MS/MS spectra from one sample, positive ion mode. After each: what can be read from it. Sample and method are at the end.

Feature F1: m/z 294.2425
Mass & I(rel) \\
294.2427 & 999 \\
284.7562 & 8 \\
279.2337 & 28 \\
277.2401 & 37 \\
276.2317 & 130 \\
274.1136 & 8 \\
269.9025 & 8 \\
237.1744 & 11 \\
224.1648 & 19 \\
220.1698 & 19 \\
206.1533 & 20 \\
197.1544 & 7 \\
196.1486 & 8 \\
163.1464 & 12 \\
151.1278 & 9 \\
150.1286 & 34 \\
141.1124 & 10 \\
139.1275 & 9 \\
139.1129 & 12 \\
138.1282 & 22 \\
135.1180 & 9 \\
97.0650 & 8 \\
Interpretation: Ion formula C18H32NO2+; adduct and structure open. Retention time: 386 s.
Assigned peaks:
  294.2427 = C18H32NO2+ (precursor)
  277.2401 = C18H31NO+•
  276.2317 = C18H30NO+
  224.1648 = C13H22NO2+
  220.1698 = C14H22NO+
  206.1533 = C13H20NO+
  97.0650 = C6H9O+

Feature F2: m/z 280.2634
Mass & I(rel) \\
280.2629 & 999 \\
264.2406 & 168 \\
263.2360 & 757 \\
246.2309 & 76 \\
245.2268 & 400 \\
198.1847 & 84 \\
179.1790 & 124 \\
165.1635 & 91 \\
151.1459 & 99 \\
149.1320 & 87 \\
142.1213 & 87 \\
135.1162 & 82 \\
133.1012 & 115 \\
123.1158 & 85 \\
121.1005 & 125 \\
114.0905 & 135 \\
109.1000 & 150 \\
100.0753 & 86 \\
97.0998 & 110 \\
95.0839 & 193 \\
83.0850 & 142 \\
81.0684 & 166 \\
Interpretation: Ion formula C18H34NO+; adduct and structure open. Possibly formed in the source. Retention time: 411 s.
Assigned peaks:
  280.2629 = C18H34NO+ (precursor)
  263.2360 = C18H31O+
  245.2268 = C18H29+
  198.1847 = C12H24NO+
  179.1790 = C13H23+
  165.1635 = C12H21+
  149.1320 = C11H17+
  142.1213 = C8H16NO+
  135.1162 = C10H15+
  133.1012 = C10H13+
  123.1158 = C9H15+
  121.1005 = C9H13+
  114.0905 = C6H12NO+
  109.1000 = C8H13+
  100.0753 = C5H10NO+
  97.0998 = C7H13+
  83.0850 = C6H11+

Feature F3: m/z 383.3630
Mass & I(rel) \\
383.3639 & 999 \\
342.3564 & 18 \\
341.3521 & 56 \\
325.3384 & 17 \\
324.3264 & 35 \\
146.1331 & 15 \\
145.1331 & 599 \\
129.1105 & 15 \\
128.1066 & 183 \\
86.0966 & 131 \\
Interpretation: Ion C23H47N2O2+, likely [M+H]+ of C23H46N2O2; structure open. Retention time: 419 s.
Structure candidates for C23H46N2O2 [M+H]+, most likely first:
  CCCCCCCCCCCCCCCC(=O)NCCCCCNC(C)=O (in silico) 0.19
  not listed 0.81
Assigned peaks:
  383.3639 = C23H47N2O2+ (precursor)
  341.3521 = C21H45N2O+
  324.3264 = C21H42NO+
  145.1331 = C7H17N2O+
  128.1066 = C7H14NO+
  86.0966 = C5H12N+

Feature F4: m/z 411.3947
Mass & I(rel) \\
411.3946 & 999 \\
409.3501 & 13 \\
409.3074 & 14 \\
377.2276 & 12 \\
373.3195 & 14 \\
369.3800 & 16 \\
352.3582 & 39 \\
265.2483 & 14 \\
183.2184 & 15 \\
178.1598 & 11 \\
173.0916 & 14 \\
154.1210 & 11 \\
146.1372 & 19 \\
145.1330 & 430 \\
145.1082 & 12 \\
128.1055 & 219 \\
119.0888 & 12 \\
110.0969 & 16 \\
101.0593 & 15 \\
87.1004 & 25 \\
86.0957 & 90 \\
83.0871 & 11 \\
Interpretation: Ion C25H51N2O2+, likely [M+H]+ of C25H50N2O2; structure open. Retention time: 455 s.
Structure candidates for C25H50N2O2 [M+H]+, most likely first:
  CCCCCCCCCCCCCCCCCC(=O)NCCCCCNC(C)=O (in silico) 0.21
  not listed 0.79
Assigned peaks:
  411.3946 = C25H51N2O2+ (precursor)
  145.1330 = C7H17N2O+
  128.1055 = C7H14NO+
  86.0957 = C5H12N+

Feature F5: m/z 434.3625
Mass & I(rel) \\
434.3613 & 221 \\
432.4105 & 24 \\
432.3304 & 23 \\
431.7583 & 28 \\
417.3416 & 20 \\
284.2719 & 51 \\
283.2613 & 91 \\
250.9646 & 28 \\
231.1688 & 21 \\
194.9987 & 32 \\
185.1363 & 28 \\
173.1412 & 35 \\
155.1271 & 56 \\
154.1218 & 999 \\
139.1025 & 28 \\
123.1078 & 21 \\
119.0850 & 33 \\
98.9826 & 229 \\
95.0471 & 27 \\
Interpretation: Ion formula C27H48NO3+; adduct and structure open. Retention time: 458 s.
Structure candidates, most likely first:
  Calcitriol, C=C1C(=CC=C2CCCC3(C)C2CCC3C(C)CCCC(C)(C)O)CC(O)CC1O as [M+NH4]+ 0.25
  Secalciferol, C=C1CCC(O)CC1=CC=C1CCCC2(C)C1CCC2C(C)CCC(O)C(C)(C)O as [M+NH4]+ 0.12
  CC(C)(C)OC(=O)CCC1CCCC(NC(=O)C2CCCC(C3CCCCC3)CC2)C1 as [M+H]+ 0.08
  Tacalcitol, C=C1C(=CC=C2CCCC3(C)C2CCC3C(C)CCC(O)C(C)C)CC(O)CC1O as [M+NH4]+ 0.03
  not listed 0.52
Assigned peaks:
  434.3613 = C27H48NO3+ (precursor)
  283.2613 = C18H35O2+
  154.1218 = C9H16NO+

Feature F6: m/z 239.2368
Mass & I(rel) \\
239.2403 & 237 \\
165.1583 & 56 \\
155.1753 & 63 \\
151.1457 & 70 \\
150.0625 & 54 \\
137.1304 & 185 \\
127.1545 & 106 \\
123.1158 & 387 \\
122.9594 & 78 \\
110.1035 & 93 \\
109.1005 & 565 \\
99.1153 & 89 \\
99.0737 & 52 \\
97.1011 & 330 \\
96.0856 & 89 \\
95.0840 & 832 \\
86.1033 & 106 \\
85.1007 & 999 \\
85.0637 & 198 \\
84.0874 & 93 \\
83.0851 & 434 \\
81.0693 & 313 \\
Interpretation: Ion formula C16H31O+; adduct and structure open. Likely class: Fatty Acyls. Retention time: 460 s.
Assigned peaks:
  123.1158 = C9H15+
  109.1005 = C8H13+
  97.1011 = C7H13+
  85.1007 = C6H13+
  85.0637 = C5H9O+
  83.0851 = C6H11+
  81.0693 = C6H9+

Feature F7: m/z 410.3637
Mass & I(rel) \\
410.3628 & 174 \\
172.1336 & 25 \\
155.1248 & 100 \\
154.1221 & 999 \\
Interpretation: Ion C25H48NO3+, likely [M+H]+ of C25H47NO3; structure open. Retention time: 473 s.
Structure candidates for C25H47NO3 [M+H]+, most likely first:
  CCCCCCCCCCCCCCCC(=O)NCC1(CC(=O)O)CCCCC1 (in silico) 0.23
  not listed 0.77
Assigned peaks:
  410.3628 = C25H48NO3+ (precursor)
  154.1221 = C9H16NO+

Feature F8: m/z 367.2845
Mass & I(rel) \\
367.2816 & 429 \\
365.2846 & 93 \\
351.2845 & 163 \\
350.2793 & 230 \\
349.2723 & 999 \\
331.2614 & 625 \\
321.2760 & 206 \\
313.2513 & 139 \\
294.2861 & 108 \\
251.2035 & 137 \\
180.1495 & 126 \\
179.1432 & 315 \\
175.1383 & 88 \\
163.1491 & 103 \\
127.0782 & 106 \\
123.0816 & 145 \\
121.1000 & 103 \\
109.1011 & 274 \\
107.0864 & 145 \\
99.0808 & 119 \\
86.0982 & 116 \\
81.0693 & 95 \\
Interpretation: Best formula C22H38O4 as [M+H]+; not identified further. Retention time: 474 s.
Assigned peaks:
  367.2816 = C22H39O4+ (precursor)
  350.2793 = C22H38O3+•
  349.2723 = C22H37O3+
  331.2614 = C22H35O2+
  321.2760 = C21H37O2+
  313.2513 = C22H33O+
  179.1432 = C12H19O+
  121.1000 = C9H13+
  109.1011 = C8H13+
  99.0808 = C6H11O+
  81.0693 = C6H9+

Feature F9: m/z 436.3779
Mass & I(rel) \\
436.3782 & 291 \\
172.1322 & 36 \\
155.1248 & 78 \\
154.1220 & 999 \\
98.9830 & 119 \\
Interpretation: Ion C27H50NO3+, likely [M+H]+ of C27H49NO3; structure open. Retention time: 479 s.
Assigned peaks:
  436.3782 = C27H50NO3+ (precursor)
  154.1220 = C9H16NO+

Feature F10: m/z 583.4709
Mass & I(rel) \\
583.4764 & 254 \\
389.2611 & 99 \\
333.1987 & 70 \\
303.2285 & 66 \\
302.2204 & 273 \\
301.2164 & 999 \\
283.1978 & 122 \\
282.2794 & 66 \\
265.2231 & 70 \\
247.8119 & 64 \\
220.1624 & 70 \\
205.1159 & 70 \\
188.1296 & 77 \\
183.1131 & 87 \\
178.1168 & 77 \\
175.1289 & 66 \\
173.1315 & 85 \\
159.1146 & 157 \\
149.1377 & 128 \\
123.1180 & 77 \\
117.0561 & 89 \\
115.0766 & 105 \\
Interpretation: Ion formula C38H63O4+; adduct and structure open. Retention time: 519 s.
Assigned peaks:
  583.4764 = C38H63O4+ (precursor)
  301.2164 = C20H29O2+
  173.1315 = C13H17+

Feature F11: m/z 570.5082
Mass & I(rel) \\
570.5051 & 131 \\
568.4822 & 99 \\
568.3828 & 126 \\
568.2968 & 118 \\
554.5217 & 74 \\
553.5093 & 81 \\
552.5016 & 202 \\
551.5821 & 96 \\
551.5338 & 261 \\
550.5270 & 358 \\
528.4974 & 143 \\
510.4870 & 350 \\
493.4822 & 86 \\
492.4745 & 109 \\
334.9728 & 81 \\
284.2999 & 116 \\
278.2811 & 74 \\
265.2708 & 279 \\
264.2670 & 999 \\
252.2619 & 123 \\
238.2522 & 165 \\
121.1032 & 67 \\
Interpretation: Ion formula C34H68NO5+; adduct and structure open. Retention time: 568 s.
Assigned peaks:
  570.5051 = C34H68NO5+ (precursor)
  528.4974 = C32H66NO4+
  510.4870 = C32H64NO3+
  492.4745 = C32H62NO2+
  264.2670 = C18H34N+
  238.2522 = C16H32N+

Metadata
Source: Homo sapiens
Acquired on: maXis impact HD
Method: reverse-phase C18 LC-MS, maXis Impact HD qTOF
Material: stool (fecal swab)
Extract: 90% ethanol-water
Study: American Gut Phase 1 - Metabolomics
